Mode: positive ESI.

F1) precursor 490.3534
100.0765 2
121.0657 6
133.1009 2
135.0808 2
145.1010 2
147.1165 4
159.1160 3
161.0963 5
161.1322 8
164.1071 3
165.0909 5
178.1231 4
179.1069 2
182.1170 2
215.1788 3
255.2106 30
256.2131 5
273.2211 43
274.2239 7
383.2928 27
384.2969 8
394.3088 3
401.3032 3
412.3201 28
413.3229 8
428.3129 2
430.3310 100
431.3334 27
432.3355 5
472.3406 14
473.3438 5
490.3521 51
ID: Ion C29H48NO5+, likely [M+H]+ of C29H47NO5; structure open. Likely class: Steroids and steroid derivatives. Estimated probability 0.94. RT = 6.6 min.
Assigned peaks: 490.3521 C29H48NO5+ precursor; 472.3406 C29H46NO4+ loss of H2O; 430.3310 C27H44NO3+ loss of C2H4O2; 412.3201 C27H42NO2+ loss of C2H6O3; 383.2928 C26H39O2+; 273.2211 C19H29O+; 255.2106 C19H27+; 178.1231 C11H16NO+; 165.0909 C10H13O2+; 161.1322 C12H17+; 161.0963 C11H13O+
Possible structures for C29H47NO5 [M+H]+ (probability): 0.15 CC(=O)OC1CC(CO)CNC12OC1CC3C4CCC5CC(O)CCC5(C)C4CCC3(C)C1C2C (in silico); 0.03 CC(=O)OC1CCC2(C)C(CCC3C2CCC2(C)C3CC3OC4(NCC(CO)CC4O)C(C)C32)C1 (in silico); 0.82 none of these

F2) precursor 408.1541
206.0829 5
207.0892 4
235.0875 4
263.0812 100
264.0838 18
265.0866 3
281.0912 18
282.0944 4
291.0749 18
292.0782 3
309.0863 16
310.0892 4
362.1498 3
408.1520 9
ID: Ion C22H22N3O5+, likely [M+H]+ of C22H21N3O5; structure open. Estimated probability 0.92. RT = 6.6 min.
Assigned peaks: 408.1520 C22H22N3O5+ precursor; 309.0863 C17H13N2O4+ loss of C5H9NO; 291.0749 C17H11N2O3+; 281.0912 C16H13N2O3+; 263.0812 C16H11N2O2+
Possible structures for C22H21N3O5 [M+H]+ (probability): 0.23 CC(C)C(NC(=O)c1cc2c([nH]c3ccccc32)c(-c2ccc(CO)o2)n1)C(=O)O (in silico); 0.77 none of these

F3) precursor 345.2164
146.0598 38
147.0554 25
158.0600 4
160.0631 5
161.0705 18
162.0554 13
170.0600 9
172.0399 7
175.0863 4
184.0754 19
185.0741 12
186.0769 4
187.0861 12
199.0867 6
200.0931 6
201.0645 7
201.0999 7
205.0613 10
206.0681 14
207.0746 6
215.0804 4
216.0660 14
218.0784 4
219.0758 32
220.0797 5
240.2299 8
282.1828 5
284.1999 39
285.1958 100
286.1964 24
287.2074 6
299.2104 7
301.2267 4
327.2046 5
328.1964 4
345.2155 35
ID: Ion C20H29N2O3+, likely [M+H]+ of C20H28N2O3; structure open. Estimated probability 0.84. RT = 7.0 min.
Assigned peaks: 345.2155 C20H29N2O3+ precursor; 301.2267 C19H29N2O+ loss of CO2; 299.2104 C19H27N2O+ loss of CH2O2; 285.1958 C18H25N2O+ loss of C2H4O2; 284.1999 C19H26NO+ loss of CH3NO2; 219.0758 C11H11N2O3+; 216.0660 C12H10NO3+; 206.0681 C10H10N2O3+•; 205.0613 C10H9N2O3+; 199.0867 C12H11N2O+; 187.0861 C11H11N2O+; 184.0754 C12H10NO+; 172.0399 C10H6NO2+; 170.0600 C11H8NO+; 162.0554 C9H8NO2+; 161.0705 C9H9N2O+; 158.0600 C10H8NO+; 147.0554 C8H7N2O+; 146.0598 C9H8NO+

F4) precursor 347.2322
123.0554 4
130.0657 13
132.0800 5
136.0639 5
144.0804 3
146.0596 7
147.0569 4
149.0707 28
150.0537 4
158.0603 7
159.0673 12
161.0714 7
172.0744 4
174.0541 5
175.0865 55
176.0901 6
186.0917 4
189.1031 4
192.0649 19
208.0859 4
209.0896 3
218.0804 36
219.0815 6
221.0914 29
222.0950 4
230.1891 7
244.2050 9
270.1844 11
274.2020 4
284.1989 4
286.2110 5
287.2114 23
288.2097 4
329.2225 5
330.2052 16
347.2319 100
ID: Ion C20H31N2O3+, likely [M+H]+ of C20H30N2O3; structure open. Estimated probability 0.90. RT = 6.8 min.
Assigned peaks: 347.2319 C20H31N2O3+ precursor; 330.2052 C20H28NO3+ loss of NH3; 329.2225 C20H29N2O2+ loss of H2O; 287.2114 C18H27N2O+ loss of C2H4O2; 270.1844 C18H24NO+ loss of C2H7NO2; 244.2050 C17H26N+; 230.1891 C16H24N+; 221.0914 C11H13N2O3+; 218.0804 C12H12NO3+; 192.0649 C10H10NO3+; 186.0917 C12H12NO+; 175.0865 C10H11N2O+; 174.0541 C10H8NO2+; 161.0714 C9H9N2O+; 159.0673 C10H9NO+•; 158.0603 C10H8NO+; 149.0707 C8H9N2O+; 146.0596 C9H8NO+; 144.0804 C10H10N+; 132.0800 C9H10N+; 130.0657 C9H8N+; 123.0554 C6H7N2O+

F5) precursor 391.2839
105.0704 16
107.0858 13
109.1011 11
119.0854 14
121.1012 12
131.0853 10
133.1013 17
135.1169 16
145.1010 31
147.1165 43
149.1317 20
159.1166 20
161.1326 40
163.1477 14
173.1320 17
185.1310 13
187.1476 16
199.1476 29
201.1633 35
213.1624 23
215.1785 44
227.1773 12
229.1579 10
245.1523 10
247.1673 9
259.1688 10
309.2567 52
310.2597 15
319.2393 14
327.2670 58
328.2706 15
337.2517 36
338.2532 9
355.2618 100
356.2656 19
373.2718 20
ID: Putatively 12-Ketolithocholic acid (C24H38O4, [M+H]+): CC(CCC(=O)O)C1CCC2C3CCC4CC(O)CCC4(C)C3CC(=O)C12C. Belongs to Steroids and steroid derivatives. RT = 7.1 min.
Assigned peaks: 373.2718 C24H37O3+ loss of H2O; 355.2618 C24H35O2+ loss of 2 H2O; 337.2517 C24H33O+ loss of 3 H2O; 327.2670 C23H35O+ loss of CH2O2 + H2O; 309.2567 C23H33+ loss of CH6O4; 259.1688 C17H23O2+; 245.1523 C16H21O2+; 229.1579 C16H21O+; 215.1785 C16H23+; 201.1633 C15H21+; 199.1476 C15H19+; 187.1476 C14H19+; 173.1320 C13H17+; 163.1477 C12H19+; 161.1326 C12H17+; 159.1166 C12H15+; 149.1317 C11H17+; 147.1165 C11H15+; 145.1010 C11H13+; 135.1169 C10H15+; 133.1013 C10H13+; 131.0853 C10H11+; 121.1012 C9H13+; 119.0854 C9H11+; 109.1011 C8H13+; 107.0858 C8H11+; 105.0704 C8H9+

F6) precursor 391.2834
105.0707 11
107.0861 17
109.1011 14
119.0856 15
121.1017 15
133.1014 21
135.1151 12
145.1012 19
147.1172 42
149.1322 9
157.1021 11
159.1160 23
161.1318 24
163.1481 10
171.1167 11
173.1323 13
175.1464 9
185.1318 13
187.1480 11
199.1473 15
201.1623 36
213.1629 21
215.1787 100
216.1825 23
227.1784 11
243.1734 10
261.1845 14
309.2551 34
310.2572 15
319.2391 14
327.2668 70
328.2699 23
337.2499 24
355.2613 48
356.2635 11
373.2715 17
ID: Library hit: 12-Ketolithocholic acid; C24H38O4; [M+H]+; CC(CCC(=O)O)C1CCC2C3CCC4CC(O)CCC4(C)C3CC(=O)C12C. Class: Lipids and lipid-like molecules > Steroids and steroid derivatives. RT = 7.0 min.
Assigned peaks: 355.2613 C24H35O2+ loss of 2 H2O; 327.2668 C23H35O+ loss of CH2O2 + H2O; 261.1845 C17H25O2+; 227.1784 C17H23+; 215.1787 C16H23+; 213.1629 C16H21+; 199.1473 C15H19+; 187.1480 C14H19+; 185.1318 C14H17+; 173.1323 C13H17+; 171.1167 C13H15+; 163.1481 C12H19+; 161.1318 C12H17+; 159.1160 C12H15+; 149.1322 C11H17+; 147.1172 C11H15+; 145.1012 C11H13+; 133.1014 C10H13+; 121.1017 C9H13+; 119.0856 C9H11+; 109.1011 C8H13+; 107.0861 C8H11+; 105.0707 C8H9+

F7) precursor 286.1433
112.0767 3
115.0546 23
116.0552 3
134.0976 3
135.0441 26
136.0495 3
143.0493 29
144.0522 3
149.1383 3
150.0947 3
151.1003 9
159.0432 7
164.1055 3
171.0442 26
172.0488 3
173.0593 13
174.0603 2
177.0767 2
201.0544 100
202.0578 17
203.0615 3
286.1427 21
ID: Formula C17H19NO3, ion [M+H]+. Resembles Piperine (O=C(C=CC=Cc1ccc2c(c1)OCO2)N1CCCCC1) but not peak for peak; possibly an isomer. (Alkaloids and derivatives). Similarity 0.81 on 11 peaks. RT = 7.2 min.
Assigned peaks: 286.1427 C17H20NO3+ precursor; 201.0544 C12H9O3+ loss of C5H11N; 173.0593 C11H9O2+; 171.0442 C11H7O2+; 159.0432 C10H7O2+; 143.0493 C10H7O+; 135.0441 C8H7O2+; 115.0546 C9H7+

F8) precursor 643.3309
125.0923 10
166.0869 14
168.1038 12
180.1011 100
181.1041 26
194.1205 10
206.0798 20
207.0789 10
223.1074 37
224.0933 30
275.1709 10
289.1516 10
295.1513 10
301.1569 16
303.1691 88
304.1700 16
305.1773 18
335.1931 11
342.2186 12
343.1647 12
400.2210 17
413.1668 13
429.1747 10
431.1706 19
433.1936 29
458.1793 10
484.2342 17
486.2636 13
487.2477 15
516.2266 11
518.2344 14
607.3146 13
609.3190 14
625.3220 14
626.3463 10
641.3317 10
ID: Formula C32H41F3N8O3 ([M+H]+), rings plus double bonds: 15. No structure assigned. RT = 6.6 min.
Assigned peaks: 625.3220 C32H40F3N8O2+ loss of H2O; 518.2344 C29H30F2N5O2+; 486.2636 C24H33FN7O3+; 458.1793 C23H23F3N5O2+; 429.1747 C20H20F3N8+; 400.2210 C20H29F3N3O2+; 343.1647 C12H20FN8O3+; 223.1074 C11H15N2O3+; 194.1205 C6H14F2N5+; 168.1038 C6H15FNO3+

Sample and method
Sample origin: Homo sapiens
MS platform: maXis
Run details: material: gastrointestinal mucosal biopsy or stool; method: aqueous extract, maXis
Data set: Human dataset
Tags: Human, Gastrointestinal tract
Repository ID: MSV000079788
